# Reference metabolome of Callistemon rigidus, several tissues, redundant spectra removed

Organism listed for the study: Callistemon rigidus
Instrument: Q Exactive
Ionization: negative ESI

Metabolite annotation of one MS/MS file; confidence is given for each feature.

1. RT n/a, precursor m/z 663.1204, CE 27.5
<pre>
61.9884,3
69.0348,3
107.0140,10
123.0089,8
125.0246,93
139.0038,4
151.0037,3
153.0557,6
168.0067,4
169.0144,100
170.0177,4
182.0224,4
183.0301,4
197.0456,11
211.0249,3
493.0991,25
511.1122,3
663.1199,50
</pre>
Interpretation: Composition C29H27O18-; not identified further. Class: Tannins. (p = 1.00).
Peaks:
- 125.0246: C6H5O3-
- 153.0557: C8H9O3-
- 169.0144: C7H5O5-
- 183.0301: C8H7O5-
- 197.0456: C9H9O5-
- 493.0991: C22H21O13-
- 663.1199: precursor

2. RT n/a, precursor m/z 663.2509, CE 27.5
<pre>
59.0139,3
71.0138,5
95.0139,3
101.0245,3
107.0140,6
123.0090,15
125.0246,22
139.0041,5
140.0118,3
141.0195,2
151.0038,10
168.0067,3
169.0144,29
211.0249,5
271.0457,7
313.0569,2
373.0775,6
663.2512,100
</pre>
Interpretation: Precursor ion composition C29H43O17-; no structure assigned.
Peaks:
- 59.0139: C2H3O2-
- 71.0138: C3H3O2-
- 95.0139: C5H3O2-
- 101.0245: C4H5O3-
- 125.0246: C6H5O3-
- 140.0118: C6H4O4-•
- 141.0195: C6H5O4-
- 168.0067: C7H4O5-•
- 169.0144: C7H5O5-
- 211.0249: C9H7O6-
- 271.0457: C11H11O8-
- 313.0569: C13H13O9-
- 373.0775: C15H17O11-
- 663.2512: precursor

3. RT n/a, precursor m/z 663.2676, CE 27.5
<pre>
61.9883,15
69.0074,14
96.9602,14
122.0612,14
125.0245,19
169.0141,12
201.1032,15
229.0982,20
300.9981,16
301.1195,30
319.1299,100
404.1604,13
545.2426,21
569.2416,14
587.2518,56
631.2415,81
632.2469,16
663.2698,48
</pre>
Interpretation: Composition C34H39N4O10-; not identified further. (p = 0.93).
Peaks:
- 122.0612: C7H8NO-
- 125.0245: C6H5O3-
- 169.0141: C7H5O5-
- 201.1032: C12H13N2O-
- 229.0982: C13H13N2O2-
- 301.1195: C16H17N2O4-
- 319.1299: C16H19N2O5-
- 404.1604: C20H24N2O7-•
- 587.2518: C32H35N4O7- (C2H4O3 lost)
- 631.2415: C33H35N4O9- (CH4O lost)
- 663.2698: precursor

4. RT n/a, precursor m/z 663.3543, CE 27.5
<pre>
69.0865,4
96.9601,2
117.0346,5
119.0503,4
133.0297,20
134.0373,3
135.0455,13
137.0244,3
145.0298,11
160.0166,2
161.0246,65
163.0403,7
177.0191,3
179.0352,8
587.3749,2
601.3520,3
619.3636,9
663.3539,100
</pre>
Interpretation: Likely formula C39H52O9 ([M-H]-, ion C39H51O9-). Class: Prenol lipids. (p = 0.98).
Peaks:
- 117.0346: C8H5O-
- 119.0503: C8H7O-
- 133.0297: C8H5O2-
- 135.0455: C8H7O2-
- 137.0244: C7H5O3-
- 145.0298: C9H5O2-
- 161.0246: C9H5O3-
- 163.0403: C9H7O3-
- 177.0191: C9H5O4-
- 179.0352: C9H7O4-
- 619.3636: C38H51O7- (CO2 lost)
- 663.3539: precursor

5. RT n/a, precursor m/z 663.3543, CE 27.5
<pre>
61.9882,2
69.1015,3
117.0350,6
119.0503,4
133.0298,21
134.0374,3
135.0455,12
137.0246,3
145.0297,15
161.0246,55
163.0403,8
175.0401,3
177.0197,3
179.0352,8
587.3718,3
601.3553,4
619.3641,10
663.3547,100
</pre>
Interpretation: Likely formula C39H52O9 ([M-H]-, ion C39H51O9-). Class: Prenol lipids. (p = 0.98).
Peaks:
- 117.0350: C8H5O-
- 119.0503: C8H7O-
- 133.0298: C8H5O2-
- 135.0455: C8H7O2-
- 137.0246: C7H5O3-
- 145.0297: C9H5O2-
- 161.0246: C9H5O3-
- 163.0403: C9H7O3-
- 175.0401: C10H7O3-
- 177.0197: C9H5O4-
- 179.0352: C9H7O4-
- 601.3553: C38H49O6- (CH2O3 lost)
- 619.3641: C38H51O7- (CO2 lost)
- 663.3547: precursor

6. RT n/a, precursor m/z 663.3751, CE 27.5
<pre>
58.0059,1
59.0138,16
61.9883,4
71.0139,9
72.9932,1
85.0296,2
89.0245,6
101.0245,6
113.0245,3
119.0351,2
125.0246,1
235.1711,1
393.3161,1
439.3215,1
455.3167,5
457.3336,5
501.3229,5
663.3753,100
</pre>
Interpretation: Composition C36H55O11-; not identified further. (p = 1.00).
Peaks:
- 59.0138: C2H3O2-
- 71.0139: C3H3O2-
- 72.9932: C2HO3-
- 85.0296: C4H5O2-
- 89.0245: C3H5O3-
- 101.0245: C4H5O3-
- 113.0245: C5H5O3-
- 119.0351: C4H7O4-
- 125.0246: C6H5O3-
- 235.1711: C15H23O2-
- 393.3161: C28H41O-
- 439.3215: C29H43O3-
- 455.3167: C29H43O4-
- 457.3336: C29H45O4-
- 501.3229: C30H45O6-
- 663.3753: precursor

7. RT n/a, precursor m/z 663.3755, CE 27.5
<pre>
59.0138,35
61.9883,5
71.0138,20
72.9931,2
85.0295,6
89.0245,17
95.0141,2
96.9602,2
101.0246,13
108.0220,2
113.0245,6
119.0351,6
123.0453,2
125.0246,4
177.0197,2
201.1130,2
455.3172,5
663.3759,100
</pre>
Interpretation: Composition C36H55O11-; not identified further. (p = 1.00).
Peaks:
- 59.0138: C2H3O2-
- 71.0138: C3H3O2-
- 72.9931: C2HO3-
- 85.0295: C4H5O2-
- 89.0245: C3H5O3-
- 95.0141: C5H3O2-
- 101.0246: C4H5O3-
- 113.0245: C5H5O3-
- 119.0351: C4H7O4-
- 123.0453: C7H7O2-
- 125.0246: C6H5O3-
- 177.0197: C9H5O4-
- 201.1130: C10H17O4-
- 455.3172: C29H43O4-
- 663.3759: precursor

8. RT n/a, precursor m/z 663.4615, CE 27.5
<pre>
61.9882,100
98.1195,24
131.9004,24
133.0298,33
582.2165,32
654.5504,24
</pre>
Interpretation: Unassigned.

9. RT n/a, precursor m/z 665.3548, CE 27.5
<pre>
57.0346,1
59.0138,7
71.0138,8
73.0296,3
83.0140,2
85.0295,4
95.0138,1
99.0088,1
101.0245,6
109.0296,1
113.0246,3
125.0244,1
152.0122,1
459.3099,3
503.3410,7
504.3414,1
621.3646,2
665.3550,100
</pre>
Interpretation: Likely formula C35H54O12 ([M-H]-, ion C35H53O12-). (p = 0.97).
Peaks:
- 57.0346: C3H5O-
- 59.0138: C2H3O2-
- 71.0138: C3H3O2-
- 73.0296: C3H5O2-
- 83.0140: C4H3O2-
- 85.0295: C4H5O2-
- 95.0138: C5H3O2-
- 99.0088: C4H3O3-
- 101.0245: C4H5O3-
- 109.0296: C6H5O2-
- 113.0246: C5H5O3-
- 125.0244: C6H5O3-
- 152.0122: C7H4O4-•
- 621.3646: C34H53O10- (CO2 lost)
- 665.3550: precursor

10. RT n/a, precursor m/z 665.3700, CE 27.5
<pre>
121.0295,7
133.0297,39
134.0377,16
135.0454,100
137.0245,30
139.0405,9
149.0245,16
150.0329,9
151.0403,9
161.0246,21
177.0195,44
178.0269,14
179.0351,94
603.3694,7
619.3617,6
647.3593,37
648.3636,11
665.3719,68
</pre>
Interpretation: Best ion formula, uncertain: C39H53O9-. (p = 0.84).
Peaks:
- 121.0295: C7H5O2-
- 133.0297: C8H5O2-
- 134.0377: C8H6O2-•
- 135.0454: C8H7O2-
- 137.0245: C7H5O3-
- 139.0405: C7H7O3-
- 149.0245: C8H5O3-
- 151.0403: C8H7O3-
- 161.0246: C9H5O3-
- 177.0195: C9H5O4-
- 178.0269: C9H6O4-•
- 179.0351: C9H7O4-
- 603.3694: C38H51O6- (CH2O3 lost)
- 647.3593: C39H51O8- (H2O lost)
- 665.3719: precursor

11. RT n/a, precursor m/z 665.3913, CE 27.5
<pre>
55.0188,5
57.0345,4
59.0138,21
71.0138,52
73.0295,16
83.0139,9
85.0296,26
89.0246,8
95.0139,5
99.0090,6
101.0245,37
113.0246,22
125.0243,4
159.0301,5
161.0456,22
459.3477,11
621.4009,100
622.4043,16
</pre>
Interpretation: Likely formula C36H58O11 ([M-H]-, ion C36H57O11-). (p = 0.99).
Peaks:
- 55.0188: C3H3O-
- 59.0138: C2H3O2-
- 71.0138: C3H3O2-
- 73.0295: C3H5O2-
- 83.0139: C4H3O2-
- 85.0296: C4H5O2-
- 89.0246: C3H5O3-
- 95.0139: C5H3O2-
- 99.0090: C4H3O3-
- 101.0245: C4H5O3-
- 113.0246: C5H5O3-
- 159.0301: C6H7O5-
- 161.0456: C6H9O5-
- 459.3477: C29H47O4-
- 621.4009: C35H57O9- (CO2 lost)

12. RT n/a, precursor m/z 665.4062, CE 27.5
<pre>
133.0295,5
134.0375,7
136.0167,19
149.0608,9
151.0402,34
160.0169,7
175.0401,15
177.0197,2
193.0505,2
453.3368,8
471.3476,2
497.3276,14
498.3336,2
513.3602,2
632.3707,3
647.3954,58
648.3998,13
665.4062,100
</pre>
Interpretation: Likely formula C40H58O8 ([M-H]-, ion C40H57O8-). Class: Prenol lipids. (p = 0.92).
Structure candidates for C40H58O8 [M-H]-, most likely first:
- COc1cc(C(O)CC(=O)OC2C(O)CC3(C)C(CCC4(C)C3CC=C3C5C(C)C(C)CCC5(C(=O)O)CCC34C)C2(C)C)ccc1O (in silico): 0.11
- COc1cc(C(O)CC(=O)OC2CCC3(C)C(CCC4(C)C3CC=C3C5C(C(=O)O)(CCC(C)C5(C)O)CCC34C)C2(C)C)ccc1O (in silico): 0.03
- not listed: 0.86
Peaks:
- 133.0295: C8H5O2-
- 134.0375: C8H6O2-•
- 136.0167: C7H4O3-•
- 149.0608: C9H9O2-
- 151.0402: C8H7O3-
- 175.0401: C10H7O3-
- 453.3368: C30H45O3-
- 497.3276: C31H45O5-
- 647.3954: C40H55O7- (H2O lost)
- 665.4062: precursor

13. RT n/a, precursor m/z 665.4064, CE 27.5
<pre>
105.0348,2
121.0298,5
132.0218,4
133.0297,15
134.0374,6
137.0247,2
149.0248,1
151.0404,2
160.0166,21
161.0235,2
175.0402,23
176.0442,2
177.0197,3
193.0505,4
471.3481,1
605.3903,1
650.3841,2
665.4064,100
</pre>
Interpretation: Likely formula C40H58O8 ([M-H]-, ion C40H57O8-). (p = 0.96).
Peaks:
- 105.0348: C7H5O-
- 121.0298: C7H5O2-
- 133.0297: C8H5O2-
- 134.0374: C8H6O2-•
- 137.0247: C7H5O3-
- 149.0248: C8H5O3-
- 151.0404: C8H7O3-
- 175.0402: C10H7O3-
- 177.0197: C9H5O4-
- 193.0505: C10H9O4-
- 471.3481: C30H47O4-
- 665.4064: precursor

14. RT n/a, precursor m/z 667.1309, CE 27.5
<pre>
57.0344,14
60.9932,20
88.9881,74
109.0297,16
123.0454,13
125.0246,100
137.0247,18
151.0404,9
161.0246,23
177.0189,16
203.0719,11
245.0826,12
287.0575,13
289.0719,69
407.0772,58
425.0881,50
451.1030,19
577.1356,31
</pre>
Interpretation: Likely formula C31H26O14 ([M+HCOO]-, ion C32H27O16-). (p = 0.84).
Structure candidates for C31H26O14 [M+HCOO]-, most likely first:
- O=C(O)OC1Cc2c(O)cc(O)c(C3c4c(O)cc(O)cc4OC(c4ccc(O)c(O)c4)C3O)c2OC1c1ccc(O)c(O)c1 (in silico): 0.12
- not listed: 0.88
Peaks:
- 57.0344: C3H5O-
- 60.9932: CHO3-
- 88.9881: C2HO4-
- 109.0297: C6H5O2-
- 123.0454: C7H7O2-
- 125.0246: C6H5O3-
- 137.0247: C7H5O3-
- 151.0404: C8H7O3-
- 161.0246: C9H5O3-
- 177.0189: C9H5O4-
- 203.0719: C12H11O3-
- 245.0826: C14H13O4-
- 287.0575: C15H11O6-
- 289.0719: C15H13O6-
- 407.0772: C22H15O8-
- 425.0881: C22H17O9-
- 451.1030: C24H19O9-
- 577.1356: C30H25O12- (C2H2O4 lost)

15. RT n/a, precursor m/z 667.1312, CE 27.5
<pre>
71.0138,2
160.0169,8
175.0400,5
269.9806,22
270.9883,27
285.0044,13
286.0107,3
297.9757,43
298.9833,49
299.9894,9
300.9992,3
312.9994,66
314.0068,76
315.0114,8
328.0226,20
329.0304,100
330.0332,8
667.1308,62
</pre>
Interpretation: Likely formula C32H28O16 ([M-H]-, ion C32H27O16-). (p = 0.99).
Structure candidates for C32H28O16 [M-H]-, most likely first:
- COc1cc(C=CC(=O)OCC2OC(Oc3cc4c(=O)oc5c(OC)c(O)cc6c(=O)oc(c3OC)c4c56)C(O)C(O)C2O)ccc1O (in silico): 0.08
- COc1cc(C=CC(=O)OCC2OC(Oc3cc4c(=O)oc5c(O)c(OC)cc6c(=O)oc(c3OC)c4c56)C(O)C(O)C2O)ccc1O (in silico): 0.04
- not listed: 0.88
Peaks:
- 175.0400: C10H7O3-
- 329.0304: C16H9O8-
- 667.1308: precursor

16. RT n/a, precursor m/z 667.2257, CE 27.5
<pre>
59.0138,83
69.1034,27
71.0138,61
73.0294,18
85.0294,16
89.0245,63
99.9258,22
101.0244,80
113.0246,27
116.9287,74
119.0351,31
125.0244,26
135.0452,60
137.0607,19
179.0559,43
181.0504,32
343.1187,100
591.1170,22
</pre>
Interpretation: Likely formula C31H40O16 ([M-H]-, ion C31H39O16-). (p = 0.94).
Peaks:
- 59.0138: C2H3O2-
- 71.0138: C3H3O2-
- 73.0294: C3H5O2-
- 85.0294: C4H5O2-
- 89.0245: C3H5O3-
- 101.0244: C4H5O3-
- 113.0246: C5H5O3-
- 119.0351: C4H7O4-
- 125.0244: C6H5O3-
- 135.0452: C8H7O2-
- 137.0607: C8H9O2-
- 179.0559: C6H11O6-
- 181.0504: C9H9O4-
- 343.1187: C19H19O6-

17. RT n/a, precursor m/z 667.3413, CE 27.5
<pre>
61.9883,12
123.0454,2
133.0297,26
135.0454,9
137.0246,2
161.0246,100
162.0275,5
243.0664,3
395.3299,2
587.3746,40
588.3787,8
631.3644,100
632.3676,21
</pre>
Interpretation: Composition C39H52ClO7-; not identified further. Class: Prenol lipids. (p = 0.99).
Peaks:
- 133.0297: C8H5O2-
- 135.0454: C8H7O2-
- 161.0246: C9H5O3-
- 587.3746: C38H51O5- (CHClO2 lost)
- 631.3644: C39H51O7- (HCl lost)

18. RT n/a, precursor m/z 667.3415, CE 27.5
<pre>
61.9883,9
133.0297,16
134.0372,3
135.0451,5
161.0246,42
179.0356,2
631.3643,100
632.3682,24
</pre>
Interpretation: Likely formula C39H52O7 ([M+Cl]-, ion C39H52ClO7-). (p = 0.99).
Structure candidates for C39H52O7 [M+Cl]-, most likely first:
- Myriceron caffeoyl ester, CC1(C)CCC2(C(=O)O)CCC3(COC(=O)C=Cc4ccc(O)c(O)c4)C(=CCC4C5(C)CCC(=O)C(C)(C)C5CCC43C)C2C1: 0.13
- C=C(C)C1CCC2(C(=O)O)CCC3(COC(=O)C=Cc4ccc(O)c(O)c4)C(CCC4C5(C)CCC(=O)C(C)(C)C5CCC43C)C12: 0.07
- not listed: 0.80
Peaks:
- 133.0297: C8H5O2-
- 135.0451: C8H7O2-
- 161.0246: C9H5O3-
- 631.3643: C39H51O7- (HCl lost)

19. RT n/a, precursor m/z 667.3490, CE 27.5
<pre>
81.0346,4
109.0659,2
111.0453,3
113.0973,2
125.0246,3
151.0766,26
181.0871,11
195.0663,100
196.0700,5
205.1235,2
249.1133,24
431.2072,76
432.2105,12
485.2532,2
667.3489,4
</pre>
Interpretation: Likely formula C38H52O10 ([M-H]-, ion C38H51O10-). (p = 0.99).
Structure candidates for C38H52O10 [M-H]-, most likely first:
- Myrtucommulone A, CC(C)C(=O)c1c(O)c(C(C2=C(O)C(C)(C)C(=O)C(C)(C)C2=O)C(C)C)c(O)c(C(C2=C(O)C(C)(C)C(=O)C(C)(C)C2=O)C(C)C)c1O: 0.33
- not listed: 0.67
Peaks:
- 151.0766: C9H11O2-
- 181.0871: C10H13O3-
- 195.0663: C10H11O4-
- 249.1133: C14H17O4-
- 431.2072: C24H31O7-
- 667.3489: precursor

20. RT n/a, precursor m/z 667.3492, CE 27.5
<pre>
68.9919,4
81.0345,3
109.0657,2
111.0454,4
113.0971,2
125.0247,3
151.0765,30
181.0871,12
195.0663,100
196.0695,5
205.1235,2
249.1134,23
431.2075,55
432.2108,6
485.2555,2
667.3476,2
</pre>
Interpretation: Likely formula C38H52O10 ([M-H]-, ion C38H51O10-). Class: Organooxygen compounds. (p = 0.99).
Structure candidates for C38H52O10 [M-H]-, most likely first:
- Myrtucommulone A, CC(C)C(=O)c1c(O)c(C(C2=C(O)C(C)(C)C(=O)C(C)(C)C2=O)C(C)C)c(O)c(C(C2=C(O)C(C)(C)C(=O)C(C)(C)C2=O)C(C)C)c1O: 0.33
- not listed: 0.67
Peaks:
- 111.0454: C6H7O2-
- 151.0765: C9H11O2-
- 181.0871: C10H13O3-
- 195.0663: C10H11O4-
- 249.1134: C14H17O4-
- 431.2075: C24H31O7-
- 667.3476: precursor

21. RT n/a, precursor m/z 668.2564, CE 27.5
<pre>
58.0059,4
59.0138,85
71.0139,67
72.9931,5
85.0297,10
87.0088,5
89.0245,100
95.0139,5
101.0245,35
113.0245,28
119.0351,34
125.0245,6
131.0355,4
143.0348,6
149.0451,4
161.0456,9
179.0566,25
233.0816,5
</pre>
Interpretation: Composition C31H42NO15-; not identified further. (p = 0.94).
Peaks:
- 59.0138: C2H3O2-
- 71.0139: C3H3O2-
- 72.9931: C2HO3-
- 85.0297: C4H5O2-
- 87.0088: C3H3O3-
- 89.0245: C3H5O3-
- 95.0139: C5H3O2-
- 101.0245: C4H5O3-
- 113.0245: C5H5O3-
- 119.0351: C4H7O4-
- 125.0245: C6H5O3-
- 131.0355: C5H7O4-
- 143.0348: C6H7O4-
- 149.0451: C5H9O5-
- 161.0456: C6H9O5-
- 179.0566: C6H11O6-
- 233.0816: C13H13O4-

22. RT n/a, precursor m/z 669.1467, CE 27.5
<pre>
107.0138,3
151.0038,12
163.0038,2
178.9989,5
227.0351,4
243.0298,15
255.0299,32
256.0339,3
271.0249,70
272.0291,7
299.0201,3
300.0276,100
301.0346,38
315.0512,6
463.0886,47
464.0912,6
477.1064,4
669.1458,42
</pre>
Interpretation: Likely formula C32H30O16 ([M-H]-, ion C32H29O16-). Class: Flavonoids. (p = 1.00).
Structure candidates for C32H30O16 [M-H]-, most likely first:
- COc1cc(C=CC(=O)OCC2OC(Oc3c(-c4ccc(O)c(O)c4)oc4cc(O)cc(O)c4c3=O)C(O)C(O)C2O)cc(OC)c1O: 0.49
- COc1cc(C=CC(=O)OC2C(Oc3c(-c4ccc(O)c(O)c4)oc4cc(O)cc(O)c4c3=O)OC(CO)C(O)C2O)cc(OC)c1O: 0.04
- not listed: 0.47
Peaks:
- 227.0351: C13H7O4-
- 243.0298: C13H7O5-
- 300.0276: C15H8O7-•
- 315.0512: C16H11O7-
- 463.0886: C21H19O12-
- 669.1458: precursor

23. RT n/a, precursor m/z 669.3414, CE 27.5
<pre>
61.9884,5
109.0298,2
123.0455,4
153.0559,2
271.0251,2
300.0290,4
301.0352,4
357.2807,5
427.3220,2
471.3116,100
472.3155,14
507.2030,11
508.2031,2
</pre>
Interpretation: Unassigned.

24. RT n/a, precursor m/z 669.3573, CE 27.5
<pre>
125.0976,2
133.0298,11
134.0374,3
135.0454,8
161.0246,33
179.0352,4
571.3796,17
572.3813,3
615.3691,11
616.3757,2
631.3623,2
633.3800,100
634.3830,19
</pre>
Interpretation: Likely formula C39H54O7 ([M+Cl]-, ion C39H54ClO7-). Class: Prenol lipids. (p = 0.97).
Structure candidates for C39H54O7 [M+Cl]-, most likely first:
- Myriceric acid B, CC1(C)CCC2(C(=O)O)CCC3(COC(=O)C=Cc4ccc(O)c(O)c4)C(=CCC4C5(C)CCC(O)C(C)(C)C5CCC43C)C2C1: 0.08
- 2-O-caffeoyl maslinic acid, CC1(C)CCC2(C(=O)O)CCC3(C)C(=CCC4C5(C)CC(OC(=O)C=Cc6ccc(O)c(O)c6)C(O)C(C)(C)C5CCC43C)C2C1: 0.04
- not listed: 0.88
Peaks:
- 133.0298: C8H5O2-
- 135.0454: C8H7O2-
- 161.0246: C9H5O3-
- 571.3796: C38H51O4- (CH3ClO3 lost)
- 615.3691: C39H51O6- (H3ClO lost)
- 633.3800: C39H53O7- (HCl lost)

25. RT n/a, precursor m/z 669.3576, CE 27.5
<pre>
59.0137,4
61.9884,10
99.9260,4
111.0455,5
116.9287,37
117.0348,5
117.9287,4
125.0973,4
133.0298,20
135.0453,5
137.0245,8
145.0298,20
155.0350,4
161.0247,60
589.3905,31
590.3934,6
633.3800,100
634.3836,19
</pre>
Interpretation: Composition C39H54ClO7-; not identified further. (p = 0.99).
Peaks:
- 111.0455: C6H7O2-
- 117.0348: C8H5O-
- 125.0973: C8H13O-
- 133.0298: C8H5O2-
- 135.0453: C8H7O2-
- 137.0245: C7H5O3-
- 145.0298: C9H5O2-
- 155.0350: C7H7O4-
- 161.0247: C9H5O3-
- 589.3905: C38H53O5- (CHClO2 lost)
- 633.3800: C39H53O7- (HCl lost)

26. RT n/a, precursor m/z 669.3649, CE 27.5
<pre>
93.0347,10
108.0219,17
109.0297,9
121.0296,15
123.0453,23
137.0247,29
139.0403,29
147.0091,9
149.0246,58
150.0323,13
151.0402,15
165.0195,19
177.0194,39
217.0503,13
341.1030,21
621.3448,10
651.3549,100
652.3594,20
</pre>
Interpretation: Likely formula C38H54O10 ([M-H]-, ion C38H53O10-). (p = 0.99).
Structure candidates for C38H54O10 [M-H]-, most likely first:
- CC1CCCC2(OC3CC4(O)C5=CC(=O)C6C(c7ccc(O)c(O)c7)C(O)C(O)CC6(C)C5CC(CCO)C4(C)C3C2(C)O)C(O)C1C: 0.40
- CC1CCCC2(OC3CC4(O)C5=CC(=O)C6C(c7cc(O)cc(O)c7)C(O)C(O)CC6(C)C5CC(CCO)C4(C)C3C2(C)O)C(O)C1C: 0.10
- not listed: 0.50
Peaks:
- 93.0347: C6H5O-
- 108.0219: C6H4O2-•
- 109.0297: C6H5O2-
- 121.0296: C7H5O2-
- 123.0453: C7H7O2-
- 137.0247: C7H5O3-
- 139.0403: C7H7O3-
- 149.0246: C8H5O3-
- 150.0323: C8H6O3-•
- 151.0402: C8H7O3-
- 165.0195: C8H5O4-
- 177.0194: C9H5O4-
- 217.0503: C12H9O4-
- 341.1030: C19H17O6-
- 621.3448: C37H49O8- (CH4O2 lost)
- 651.3549: C38H51O9- (H2O lost)

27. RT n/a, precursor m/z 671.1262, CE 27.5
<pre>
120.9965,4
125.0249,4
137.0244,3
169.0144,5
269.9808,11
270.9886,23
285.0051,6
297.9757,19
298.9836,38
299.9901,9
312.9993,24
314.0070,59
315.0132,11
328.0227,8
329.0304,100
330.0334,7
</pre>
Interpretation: Likely formula C31H28O17 ([M-H]-, ion C31H27O17-). (p = 0.97).
Peaks:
- 169.0144: C7H5O5-
- 329.0304: C16H9O8-

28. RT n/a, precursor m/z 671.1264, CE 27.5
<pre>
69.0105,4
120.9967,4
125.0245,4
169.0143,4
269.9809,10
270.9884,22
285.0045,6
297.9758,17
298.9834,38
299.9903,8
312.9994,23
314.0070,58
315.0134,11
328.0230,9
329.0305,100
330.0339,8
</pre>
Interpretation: Likely formula C31H28O17 ([M-H]-, ion C31H27O17-). (p = 0.97).
Peaks:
- 125.0245: C6H5O3-
- 329.0305: C16H9O8-

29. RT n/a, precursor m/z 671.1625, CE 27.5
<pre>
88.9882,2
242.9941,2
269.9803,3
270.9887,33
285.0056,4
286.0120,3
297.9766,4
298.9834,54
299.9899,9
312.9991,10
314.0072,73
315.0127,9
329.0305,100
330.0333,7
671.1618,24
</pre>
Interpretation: Likely formula C32H32O16 ([M-H]-, ion C32H31O16-). (p = 0.95).
Peaks:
- 329.0305: C16H9O8-
- 671.1618: precursor
